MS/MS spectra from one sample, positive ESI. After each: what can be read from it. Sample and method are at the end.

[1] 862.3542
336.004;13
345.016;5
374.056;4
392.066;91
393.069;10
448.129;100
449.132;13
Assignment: No annotation. Retention time: 274 s.

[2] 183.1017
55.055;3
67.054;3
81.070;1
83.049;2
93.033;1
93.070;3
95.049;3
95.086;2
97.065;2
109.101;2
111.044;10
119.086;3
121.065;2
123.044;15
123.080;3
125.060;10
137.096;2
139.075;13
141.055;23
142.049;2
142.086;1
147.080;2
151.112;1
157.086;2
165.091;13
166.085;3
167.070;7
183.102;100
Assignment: Ion C10H15O3+, likely [M+H]+ of C10H14O3; structure open. (p = 0.92). Retention time: 275 s.

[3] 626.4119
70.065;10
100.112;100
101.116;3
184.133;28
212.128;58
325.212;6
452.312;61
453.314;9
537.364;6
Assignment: Ion C31H56N5O8+, likely [M+H]+ of C31H55N5O8; structure open. (p = 0.94). Retention time: 275 s.

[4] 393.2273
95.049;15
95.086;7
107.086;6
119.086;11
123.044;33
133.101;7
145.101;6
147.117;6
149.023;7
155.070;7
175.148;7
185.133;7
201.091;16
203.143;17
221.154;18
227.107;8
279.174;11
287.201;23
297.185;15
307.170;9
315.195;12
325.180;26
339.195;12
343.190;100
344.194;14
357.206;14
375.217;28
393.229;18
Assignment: Ion formula C22H33O6+; adduct and structure open. (p = 1.00). Retention time: 275 s.

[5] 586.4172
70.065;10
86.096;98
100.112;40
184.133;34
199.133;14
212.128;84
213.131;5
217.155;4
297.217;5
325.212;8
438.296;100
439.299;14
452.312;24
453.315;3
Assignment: Ion C29H56N5O7+, likely [M+NH4]+ of C29H52N4O7; structure open. (p = 0.91). Retention time: 275 s.

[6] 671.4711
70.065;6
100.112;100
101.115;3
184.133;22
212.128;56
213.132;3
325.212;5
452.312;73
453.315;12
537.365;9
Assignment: Ion C33H63N6O8+, likely [M+NH4]+ of C33H59N5O8; structure open. (p = 0.92). Retention time: 276 s.

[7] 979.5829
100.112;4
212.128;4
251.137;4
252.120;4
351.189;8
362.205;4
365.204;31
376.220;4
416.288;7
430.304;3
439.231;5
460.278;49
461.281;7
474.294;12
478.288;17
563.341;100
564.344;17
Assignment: No confident match or formula. Retention time: 277 s.

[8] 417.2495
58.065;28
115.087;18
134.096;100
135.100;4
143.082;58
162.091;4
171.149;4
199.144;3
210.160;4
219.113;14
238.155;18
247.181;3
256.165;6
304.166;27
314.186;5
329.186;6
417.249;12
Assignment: Ion C22H33N4O4+, likely [M+H]+ of C22H32N4O4; structure open. Class: Carboxylic acids and derivatives. (p = 1.00). Retention time: 277 s.
Possible structures for C22H32N4O4 [M+H]+ (probability): CC(C)CC1N=C(O)C(C)N(C)C(=O)CN=C(O)C(Cc2ccccc2)N(C)C1=O (0.14) | CC(C)CC1NC(=O)C(Cc2ccccc2)N(C)C(=O)CNC(=O)C(C)N(C)C1=O (in silico) (0.03) | something else (0.83)

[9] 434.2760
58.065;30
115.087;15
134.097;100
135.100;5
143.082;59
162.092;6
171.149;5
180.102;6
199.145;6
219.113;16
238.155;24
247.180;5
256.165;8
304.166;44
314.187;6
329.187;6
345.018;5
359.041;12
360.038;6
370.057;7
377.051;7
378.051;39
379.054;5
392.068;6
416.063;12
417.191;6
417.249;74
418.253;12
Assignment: Ion C22H36N5O4+, likely [M+NH4]+ of C22H32N4O4; structure open. Class: Carboxylic acids and derivatives. (p = 0.99). Retention time: 277 s.

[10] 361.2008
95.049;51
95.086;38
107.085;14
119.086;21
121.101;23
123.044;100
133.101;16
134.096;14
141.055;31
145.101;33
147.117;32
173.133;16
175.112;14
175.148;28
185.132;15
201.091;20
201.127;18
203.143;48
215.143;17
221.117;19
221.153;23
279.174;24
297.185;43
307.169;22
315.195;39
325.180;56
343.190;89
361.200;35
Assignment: Ion formula C21H29O5+; adduct and structure open. (p = 1.00). Retention time: 278 s.

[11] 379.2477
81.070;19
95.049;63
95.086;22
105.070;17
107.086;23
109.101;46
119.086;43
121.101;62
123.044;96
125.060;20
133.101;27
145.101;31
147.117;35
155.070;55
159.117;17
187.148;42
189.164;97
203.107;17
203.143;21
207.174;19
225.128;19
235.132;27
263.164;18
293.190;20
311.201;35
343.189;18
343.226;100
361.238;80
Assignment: Ion formula C22H35O5+; adduct and structure open. (p = 1.00). Retention time: 278 s.

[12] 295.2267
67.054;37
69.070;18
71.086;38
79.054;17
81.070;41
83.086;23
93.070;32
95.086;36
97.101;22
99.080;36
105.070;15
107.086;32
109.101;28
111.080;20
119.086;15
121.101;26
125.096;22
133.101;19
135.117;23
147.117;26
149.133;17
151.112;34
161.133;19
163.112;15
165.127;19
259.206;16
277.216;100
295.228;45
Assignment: Ion formula C18H31O3+; adduct and structure open. (p = 1.00). Retention time: 278 s.

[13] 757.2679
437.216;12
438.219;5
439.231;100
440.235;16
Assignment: No confident match or formula. Retention time: 279 s.

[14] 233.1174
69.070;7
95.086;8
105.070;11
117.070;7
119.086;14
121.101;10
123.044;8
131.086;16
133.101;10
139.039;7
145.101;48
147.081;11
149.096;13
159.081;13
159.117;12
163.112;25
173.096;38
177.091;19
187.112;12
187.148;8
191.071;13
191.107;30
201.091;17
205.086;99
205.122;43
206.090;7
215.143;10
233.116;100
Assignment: Ion formula C14H17O3+; adduct and structure open. Possibly formed in the source. (p = 1.00). Retention time: 279 s.

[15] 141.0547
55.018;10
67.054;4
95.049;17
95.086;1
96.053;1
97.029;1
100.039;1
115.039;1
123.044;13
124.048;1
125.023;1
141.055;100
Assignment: Ion formula C7H9O3+; adduct and structure open. (p = 1.00). Retention time: 280 s.

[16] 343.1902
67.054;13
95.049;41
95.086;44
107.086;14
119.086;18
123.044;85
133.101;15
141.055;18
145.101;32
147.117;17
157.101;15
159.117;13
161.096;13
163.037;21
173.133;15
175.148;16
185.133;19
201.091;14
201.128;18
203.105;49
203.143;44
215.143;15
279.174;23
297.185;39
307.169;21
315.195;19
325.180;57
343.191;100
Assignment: Ion formula C21H27O4+; adduct and structure open. (p = 1.00). Retention time: 280 s.

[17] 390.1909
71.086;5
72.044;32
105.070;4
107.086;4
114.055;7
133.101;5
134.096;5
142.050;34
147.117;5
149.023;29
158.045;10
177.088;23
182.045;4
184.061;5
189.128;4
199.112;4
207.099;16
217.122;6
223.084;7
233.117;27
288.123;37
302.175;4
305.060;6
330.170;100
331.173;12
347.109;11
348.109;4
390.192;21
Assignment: Ion C21H28NO6+, likely [M+H]+ of C21H27NO6; structure open. (p = 0.91). Retention time: 281 s.

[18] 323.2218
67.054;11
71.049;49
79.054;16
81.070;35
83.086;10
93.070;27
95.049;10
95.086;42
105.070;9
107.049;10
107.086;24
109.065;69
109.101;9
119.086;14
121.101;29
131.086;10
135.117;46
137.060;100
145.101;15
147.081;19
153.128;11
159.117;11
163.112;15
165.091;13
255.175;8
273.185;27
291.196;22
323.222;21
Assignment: Ion formula C19H31O4+; adduct and structure open. (p = 1.00). Retention time: 282 s.

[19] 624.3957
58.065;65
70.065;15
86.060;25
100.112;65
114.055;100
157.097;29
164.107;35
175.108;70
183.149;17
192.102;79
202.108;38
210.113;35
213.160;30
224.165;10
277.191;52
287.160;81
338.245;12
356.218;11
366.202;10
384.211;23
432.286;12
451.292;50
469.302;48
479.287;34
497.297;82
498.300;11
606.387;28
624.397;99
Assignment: Ion C31H54N5O8+, likely [M+H]+ of C31H53N5O8; structure open. Class: Peptidomimetics. (p = 1.00). Retention time: 282 s.
Possible structures for C31H53N5O8 [M+H]+ (probability): CCC(C)C1NC(=O)C2CCCN2C(=O)C(CC(C)(C)O)OC(=O)CCNC(=O)C(C)N(C)C(=O)C(C(C)CC)N(C)C1=O (0.43) | something else (0.57)

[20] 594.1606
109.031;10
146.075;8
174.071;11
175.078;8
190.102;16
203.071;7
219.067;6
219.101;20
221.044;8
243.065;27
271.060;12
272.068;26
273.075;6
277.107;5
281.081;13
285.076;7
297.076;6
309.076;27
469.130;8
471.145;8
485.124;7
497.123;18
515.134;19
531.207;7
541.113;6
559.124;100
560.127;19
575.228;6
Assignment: Ion C30H28NO12+, likely [M+NH4]+ of C30H24O12; structure open. (p = 0.95). Retention time: 282 s.
Possible structures for C30H24O12 [M+NH4]+ (probability): COc1cc(O)c2c(c1)C1=C(c3c(O)c(O)cc(C)c3-c3cc(OC)cc(O)c3C(=O)O)C(=O)C(O)=CC1(C)OC2=O (0.19) | COc1cc(O)c2c(c1)C1=CC(=O)C3(O)Oc4c(O)cc(C)c(-c5cc(OC)cc(O)c5C(=O)O)c4C3C1(C)OC2=O (in silico) (0.03) | something else (0.78)

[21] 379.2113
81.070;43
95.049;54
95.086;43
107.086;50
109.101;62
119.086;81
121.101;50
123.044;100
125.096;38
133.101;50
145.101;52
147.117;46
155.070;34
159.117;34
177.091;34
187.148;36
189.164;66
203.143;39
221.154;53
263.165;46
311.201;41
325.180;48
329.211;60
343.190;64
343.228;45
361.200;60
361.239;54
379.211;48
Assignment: Ion formula C21H31O6+; adduct and structure open. (p = 1.00). Retention time: 283 s.

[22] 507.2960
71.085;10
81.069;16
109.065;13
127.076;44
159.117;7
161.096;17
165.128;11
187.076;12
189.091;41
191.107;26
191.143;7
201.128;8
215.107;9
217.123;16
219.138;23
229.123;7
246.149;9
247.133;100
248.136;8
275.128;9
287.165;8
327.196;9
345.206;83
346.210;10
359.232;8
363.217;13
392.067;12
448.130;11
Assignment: Ion formula C28H43O8+; adduct and structure open. (p = 0.94). Retention time: 283 s.

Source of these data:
Mass spectrometer: Q Exactive
Sample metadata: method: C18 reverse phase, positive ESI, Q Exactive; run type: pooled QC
Project: Chemical and Genetic Fungal Diversity
